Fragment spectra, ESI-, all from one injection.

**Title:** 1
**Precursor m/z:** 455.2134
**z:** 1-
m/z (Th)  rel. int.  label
59.0138  8008  C2H3O2-
61.9883  2209
69.9513  570
71.0138  2690  C3H3O2-
73.0295  1260  C3H5O2-
78.9589  920
83.0140  780  C4H3O2-
85.0295  1510  C4H5O2-
89.0245  540  C3H5O3-
95.0137  260
99.0089  500  C4H3O3-
101.0244  3840  C4H5O3-
113.0245  1130  C5H5O3-
114.0561  290
131.0351  4141  C5H7O4-
152.9961  590
159.0300  280
161.0460  880  C6H9O5-
209.1180  1070  C12H17O3-
263.1500  10000  C12H23O6- (C7H12O6 lost)
264.1535  530
395.1915  1500
$$$$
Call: Composition C19H35O12-; not identified further. Collision energy 27.5.

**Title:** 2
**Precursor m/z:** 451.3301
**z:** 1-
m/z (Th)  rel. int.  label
80.0505  50
81.0346  950  C5H5O-
83.0502  2581  C5H7O-
84.0535  60
107.0616  70
108.0456  90
125.0721  320  C6H9N2O-
126.0561  50
143.0826  150  C6H11N2O2-
207.1503  370  C12H19N2O-
224.1768  490  C12H22N3O-
225.1608  1350  C12H21N2O2-
226.1642  100
242.1875  180  C12H24N3O2-
324.2651  170
333.2292  470
334.2347  50
351.2400  110  C18H31N4O3- (C6H12O lost)
367.2710  150
433.3181  590
434.3225  70
451.3287  10000  C24H43N4O4- (precursor)
$$$$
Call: Composition C24H43N4O4-; not identified further. Collision energy 27.5.

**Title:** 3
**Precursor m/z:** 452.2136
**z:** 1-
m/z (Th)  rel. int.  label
59.0138  600  C2H3O2-
61.9883  10000
71.0138  140
88.9881  130
119.0503  100
$$$$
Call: The ion is best explained as C19H34NO11-. Collision energy 27.5.

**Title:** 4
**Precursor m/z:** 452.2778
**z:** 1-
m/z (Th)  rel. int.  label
78.9590  660  O3P-
140.0117  200
214.0487  270
255.2327  10000
256.2362  880
452.2776  770  C21H43NO7P- (precursor)
$$$$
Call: [M-H]- of LPE 16:0, C21H44NO7P (rule-based lipid annotation). Collision energy 27.5.

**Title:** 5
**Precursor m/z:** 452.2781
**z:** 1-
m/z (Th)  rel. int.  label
78.9590  2030  O3P-
140.0118  490  C2H7NO4P-
152.9958  200
196.0379  980  C5H11NO5P-
214.0486  220
255.2329  10000  C16H31O2- (C5H12NO5P lost)
256.2362  870
452.2781  2220  C21H43NO7P- (precursor)
$$$$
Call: Lipid: LPE 16:0 (C21H44NO7P, [M-H]-). Branching and the place of the chain on the backbone are not determined. Collision energy 27.5.

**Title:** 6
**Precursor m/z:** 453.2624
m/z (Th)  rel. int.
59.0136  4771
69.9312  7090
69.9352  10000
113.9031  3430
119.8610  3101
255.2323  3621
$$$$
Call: Not annotated. Collision energy 27.5.

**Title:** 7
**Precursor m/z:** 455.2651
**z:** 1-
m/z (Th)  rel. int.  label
55.0187  260
58.0060  460
59.0138  10000  C2H3O2-
71.0138  6289  C3H3O2-
71.0501  240
72.9930  450  C2HO3-
83.0139  250
85.0294  980  C4H5O2-
87.0090  290
89.0244  7129  C3H5O3-
95.0137  370
101.0244  3899  C4H5O3-
113.0245  2410  C5H5O3-
119.0350  3311  C4H7O4-
131.0351  420  C5H7O4-
143.0348  320
149.0454  340
179.0562  510  C6H11O6-
275.2015  3040  C18H27O2- (C6H12O6 lost)
276.2046  300
293.2122  1100  C18H29O3- (C6H10O5 lost)
455.2650  7642  C24H39O8- (precursor)
$$$$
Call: C24H39O8-; most likely C24H40O8 as [M-H]-. No structure assigned. Collision energy 27.5.

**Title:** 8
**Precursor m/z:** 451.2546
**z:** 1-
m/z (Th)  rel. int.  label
59.0138  10000  C2H3O2-
61.9883  5142
71.0138  2271  C3H3O2-
73.0293  340
83.0140  280
85.0294  890  C4H5O2-
87.0088  240
89.0243  1410  C3H5O3-
93.0344  400  C6H5O-
96.0090  440
99.0085  330
101.0243  1570  C4H5O3-
113.0244  780  C5H5O3-
119.0347  480  C4H7O4-
161.0456  1170  C6H9O5-
173.0452  350
179.0560  270
189.0701  250
191.0562  1120  C7H11O6-
286.0863  250
391.2332  4241
392.2360  430
$$$$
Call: Composition C21H39O10-; not identified further. Collision energy 27.5.

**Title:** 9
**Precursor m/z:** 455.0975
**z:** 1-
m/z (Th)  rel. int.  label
59.0137  110
61.9883  140
71.0137  100
78.9591  8672  O3P- metaphosphate
96.9696  10000  H2O4P- dihydrogen phosphate
138.9802  340  C2H4O5P-
152.0113  130
167.0351  200
198.0666  170
199.0012  1150
212.0829  500  C12H10N3O-
213.0169  1100
241.0734  420
248.0375  100
255.0888  600
455.0974  2170  C17H20N4O9P- (precursor)
$$$$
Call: [M-H]-, C17H21N4O9P, Cc1cc2nc3c(=O)[nH]c(=O)nc-3n(CC(O)C(O)C(O)COP(=O)(O)O)c2cc1C, flavin mononucleotide [level 2]. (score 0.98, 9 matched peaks). Collision energy 27.5.

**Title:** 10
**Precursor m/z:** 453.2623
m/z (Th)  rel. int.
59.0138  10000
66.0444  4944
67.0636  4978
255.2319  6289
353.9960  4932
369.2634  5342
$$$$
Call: Unassigned. Collision energy 27.5.

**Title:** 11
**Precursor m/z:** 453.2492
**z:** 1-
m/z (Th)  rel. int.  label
59.0138  9678  C2H3O2-
71.0138  5981  C3H3O2-
73.0295  380
85.0295  1220  C4H5O2-
87.0088  360
89.0244  8281  C3H5O3-
95.0139  410  C5H3O2-
101.0244  3889  C4H5O3-
113.0244  2610  C5H5O3-
119.0350  3730  C4H7O4-
131.0351  450  C5H7O4-
143.0349  570  C6H7O4-
151.0764  840  C9H11O2-
152.0843  2220  C9H12O2-•
161.0454  600  C6H9O5-
179.0561  1080  C6H11O6-
203.1076  1150  C13H15O2-
217.1232  730  C14H17O2-
218.1305  550
273.1858  680
291.1964  690
453.2492  10000  C24H37O8- (precursor)
$$$$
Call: C24H37O8-; most likely C24H38O8 as [M-H]-. No structure assigned. Collision energy 27.5.
Candidates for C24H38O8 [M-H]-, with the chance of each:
- CC(C=CC1(O)C(C)=CC(=O)CC1(C)C)=CCCC(C)OC1OC(CO)C(O)C(O)C1O, p=0.22
- not listed, p=0.78

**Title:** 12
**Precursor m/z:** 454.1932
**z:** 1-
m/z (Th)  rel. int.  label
59.0138  670  C2H3O2-
61.9883  10000
71.0138  320
78.9588  130
85.0295  100
89.0244  110
96.9696  110
97.0294  100
98.0250  110
101.0247  180
137.0358  130
191.0564  100
208.1065  120
209.1182  100
211.1341  150
226.1176  220
229.1448  110
263.1505  130
391.1974  1170
$$$$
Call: Precursor ion composition C18H32NO12-; no structure assigned. Collision energy 27.5.

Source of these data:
Organism listed for the study: Lycium chinense
MS platform: Q Exactive
Data set: Reference metabolome of Lycium chinense, several tissues, redundant spectra removed
